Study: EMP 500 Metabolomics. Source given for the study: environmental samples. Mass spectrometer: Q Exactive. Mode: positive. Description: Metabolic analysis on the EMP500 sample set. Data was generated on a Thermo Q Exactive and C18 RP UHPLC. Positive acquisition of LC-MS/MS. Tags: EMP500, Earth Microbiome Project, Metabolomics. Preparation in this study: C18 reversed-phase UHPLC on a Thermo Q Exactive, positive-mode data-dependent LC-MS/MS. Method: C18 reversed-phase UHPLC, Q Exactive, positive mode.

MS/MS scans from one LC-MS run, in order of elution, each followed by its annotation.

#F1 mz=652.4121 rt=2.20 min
> 73.0652=246 C4H9O+
> 87.0442=1488 C4H7O2+
> 89.0598=10000 C4H9O2+
> 131.0701=456 C6H11O3+
> 133.0860=6309 C6H13O3+
> 175.0962=300 C8H15O4+
> 177.1123=1633 C8H17O4+
> 221.1391=229 C10H21O5+
> 447.3443=305
Which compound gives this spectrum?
Formula C28H58O15, ion [M+NH4]+. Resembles HO-PEG14-OH (OCCOCCOCCOCCOCCOCCOCCOCCOCCOCCOCCOCCOCCOCCO) but not peak for peak; possibly an isomer.

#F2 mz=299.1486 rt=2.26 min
> 61.0288=674 C2H5O2+
> 69.0338=7568 C4H5O+
> 71.0494=679 C4H7O+
> 83.0493=2664 C5H7O+
> 85.0285=2207 C4H5O2+
> 87.0441=945 C4H7O2+
> 99.0441=594 C5H7O2+
> 103.0393=894 C4H7O3+ (loss of C11H16O3)
> 107.0856=4888 C8H11+ (loss of C7H12O6)
> 111.0442=2352 C6H7O2+ (loss of C9H16O4)
> 129.0547=4106 C6H9O3+ (loss of C9H14O3)
> 135.0805=10000 C9H11O+ (loss of C6H12O5)
> 147.0652=1987 C6H11O4+ (loss of C9H12O2)
> 165.0758=1317 C6H13O5+ (loss of C9H10O)
Identity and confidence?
Ion C15H23O6+, likely [M+H]+ of C15H22O6; structure open. (p = 0.98).
Ranked candidates for C15H22O6 [M+H]+: Cc1ccc(C2OCC(O)C(C(O)C(O)CO)O2)cc1C: 0.14 | Cc1ccc(C2OC(CO)C(O)C(C(O)CO)O2)cc1C: 0.11 | Cc1ccc(C2OCC(O)C(C(O)C(O)CO)O2)c(C)c1: 0.05 | something else: 0.70

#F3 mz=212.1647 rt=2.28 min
> 67.0546=6644 C5H7+ (loss of C7H15NO2)
> 79.0544=1964 C6H7+ (loss of C6H15NO2)
> 81.0701=7271 C6H9+ (loss of C6H13NO2)
> 93.0700=6894 C7H9+ (loss of C5H13NO2)
> 95.0855=3437 C7H11+ (loss of C5H11NO2)
> 97.0648=2607 C6H9O+ (loss of C6H13NO)
> 107.0858=2645 C8H11+ (loss of C4H11NO2)
> 111.0806=1995 C7H11O+ (loss of C5H11NO)
> 117.0700=2482 C9H9+ (loss of C3H13NO2)
> 133.1011=3486 C10H13+ (loss of C2H9NO2)
> 135.1169=4990 C10H15+ (loss of C2H7NO2)
> 149.1326=8382 C11H17+ (loss of CH5NO2)
> 159.1170=10000 C12H15+ (loss of 2 H2O + NH3)
> 177.1276=4818 C12H17O+ (loss of H2O + NH3)
Annotation?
Ion formula C12H22NO2+; adduct and structure open. (p = 1.00)

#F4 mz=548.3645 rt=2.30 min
> 59.0497=549 C3H7O+
> 87.0441=1271 C4H7O2+
> 89.0598=10000 C4H9O2+
> 103.0753=572 C5H11O2+
> 131.0704=392
> 133.0860=5977 C6H13O3+
> 147.1018=535 C7H15O3+
> 177.1123=1578 C8H17O4+
> 447.3452=316
Best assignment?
Ion C24H54NO12+, likely [M+NH4]+ of C24H50O12; structure open. (p = 0.93).
Ranked candidates for C24H50O12 [M+NH4]+: CCOCCOCCOCCOCCOCCOCCOCCOCCOCCOCCOCCO (in silico): 0.13 | something else: 0.87

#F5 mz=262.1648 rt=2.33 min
> 57.0340=2254 C3H5O+
> 99.0805=10000 C6H11O+ (loss of C6H13NO4)
> 105.0333=560 C7H5O+ (loss of C5H19NO4)
> 109.0650=1338 C7H9O+ (loss of C5H15NO4)
> 113.0600=3788 C6H9O2+ (loss of C6H15NO3)
> 125.0964=671 C8H13O+ (loss of C4H11NO4)
> 127.0755=8491 C7H11O2+ (loss of C5H13NO3)
> 175.0281=2154
> 185.1170=691 C10H17O3+ (loss of C2H7NO2)
> 193.0389=820
> 216.1750=2154
> 227.1277=626 C12H19O4+ (loss of H2O + NH3)
> 244.1702=7222
> 245.1740=556
Best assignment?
Ion C12H24NO5+, likely [M+NH4]+ of C12H20O5; structure open. (p = 0.91)

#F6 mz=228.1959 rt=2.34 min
> 55.0548=2406 C4H7+ (loss of C9H19NO2)
> 67.0546=4029 C5H7+ (loss of C8H19NO2)
> 81.0701=4052 C6H9+ (loss of C7H17NO2)
> 83.0857=5382 C6H11+ (loss of C7H15NO2)
> 95.0856=10000 C7H11+ (loss of C6H15NO2)
> 97.1012=2518 C7H13+ (loss of C6H13NO2)
> 107.0857=2535 C8H11+ (loss of C5H15NO2)
> 109.1013=8288 C8H13+ (loss of C5H13NO2)
> 119.0857=2920 C9H11+ (loss of C4H15NO2)
> 133.1011=2357 C10H13+ (loss of C3H13NO2)
> 147.1172=2273 C11H15+ (loss of C2H11NO2)
> 163.9406=2548
> 175.1484=5385 C13H19+ (loss of 2 H2O + NH3)
> 193.1594=2220 C13H21O+ (loss of H2O + NH3)
Identity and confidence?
Ion formula C13H26NO2+; adduct and structure open. (p = 1.00)

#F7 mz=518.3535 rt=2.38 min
> 59.0496=1774 C3H7O+
> 87.0441=1079 C4H7O2+
> 89.0598=10000 C4H9O2+
> 90.0632=204
> 101.0596=574 C5H9O2+
> 103.0754=1161 C5H11O2+
> 133.0860=5645 C6H13O3+
> 147.1017=1486 C7H15O3+
> 177.1124=1533 C8H17O4+
> 191.1275=720 C9H19O4+
> 235.1548=235
> 447.3464=424
> 501.3285=215
Which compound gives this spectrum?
Ion C23H52NO11+, likely [M+NH4]+ of C23H48O11; structure open. (p = 0.97)

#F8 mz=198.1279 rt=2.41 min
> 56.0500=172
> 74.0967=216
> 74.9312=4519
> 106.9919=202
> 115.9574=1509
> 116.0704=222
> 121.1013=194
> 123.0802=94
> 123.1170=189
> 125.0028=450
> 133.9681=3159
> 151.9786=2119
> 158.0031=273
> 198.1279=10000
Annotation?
Unassigned.

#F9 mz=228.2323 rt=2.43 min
> 62.0604=409 C2H8NO+ (loss of C12H22)
> 69.0702=885 C5H9+ (loss of C9H21NO)
> 70.0655=172 C4H8N+ (loss of C10H22O)
> 83.0858=187 C6H11+ (loss of C8H19NO)
> 95.0856=82 C7H11+ (loss of C7H19NO)
> 97.1011=205 C7H13+ (loss of C7H17NO)
> 111.1166=274 C8H15+ (loss of C6H15NO)
> 147.1170=269
> 163.9404=299
> 165.1276=220
> 169.0861=213
> 181.9510=202
> 210.0910=160
> 228.2323=10000 C14H30NO+ (precursor)
What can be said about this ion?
Ion C14H30NO+, likely [M+H]+ of C14H29NO; structure open. (p = 0.90).
Ranked candidates for C14H29NO [M+H]+: Tetradecanamide, CCCCCCCCCCCCCC(N)=O: 0.25 | something else: 0.75

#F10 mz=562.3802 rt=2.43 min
> 59.0497=1482 C3H7O+
> 87.0441=1528 C4H7O2+
> 89.0599=10000 C4H9O2+
> 101.0602=320
> 103.0757=786 C5H11O2+
> 107.0710=208
> 131.0707=614 C6H11O3+
> 133.0861=6719 C6H13O3+
> 147.1023=939 C7H15O3+
> 177.1122=1307 C8H17O4+
> 191.1285=721 C9H19O4+
> 221.1405=268
> 516.5037=210
> 545.3557=266
What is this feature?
Ion C25H56NO12+, likely [M+NH4]+ of C25H52O12; structure open. (p = 0.99).
Ranked candidates for C25H52O12 [M+NH4]+: CC(C)OCCOCCOCCOCCOCCOCCOCCOCCOCCOCCOCCO: 0.06 | CCOCCOCCOCCOCCOCCOCCOCCOCCOCCOCCOCCOC: 0.05 | CC(COCCOCCOCCOCCOCCO)OCC(C)OCC(C)OCCOCCOCCO (in silico): 0.04 | something else: 0.85

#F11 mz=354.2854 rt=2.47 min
> 57.0341=1074 C3H5O+
> 59.0496=10000 C3H7O+
> 115.0756=459 C6H11O2+
> 117.0911=4360 C6H13O2+
> 175.1332=1958 C9H19O3+ (loss of C8H21NO3)
> 233.1749=225
> 308.8992=235
> 309.2267=2344 C15H33O6+ (loss of C2H7N)
What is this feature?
Ion C17H40NO6+, likely [M+NH4]+ of C17H36O6; structure open. (p = 0.97).
Ranked candidates for C17H36O6 [M+NH4]+: CCOCC(C)OCC(C)OCC(C)OCC(C)OCC(C)O: 0.46 | CCOC(C)COC(C)COC(C)COC(C)COC(C)CO: 0.29 | something else: 0.25

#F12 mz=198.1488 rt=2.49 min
> 69.0703=807 C5H9+ (loss of C6H11NO2)
> 74.9312=1514
> 81.0701=2471 C6H9+ (loss of C5H11NO2)
> 83.0732=500
> 100.0757=10000 C5H10NO+ (loss of C6H10O)
> 107.0855=476 C8H11+ (loss of C3H9NO2)
> 115.9576=451
> 133.9682=921
> 135.1169=1271 C10H15+ (loss of CH5NO2)
> 142.0865=707 C7H12NO2+ (loss of C4H8)
> 151.9788=570
> 152.1435=909 C10H18N+ (loss of CH2O2)
> 153.1275=570 C10H17O+ (loss of CH3NO)
> 198.1491=7183 C11H20NO2+ (precursor)
Best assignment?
Ion formula C11H20NO2+; adduct and structure open. (p = 0.95)
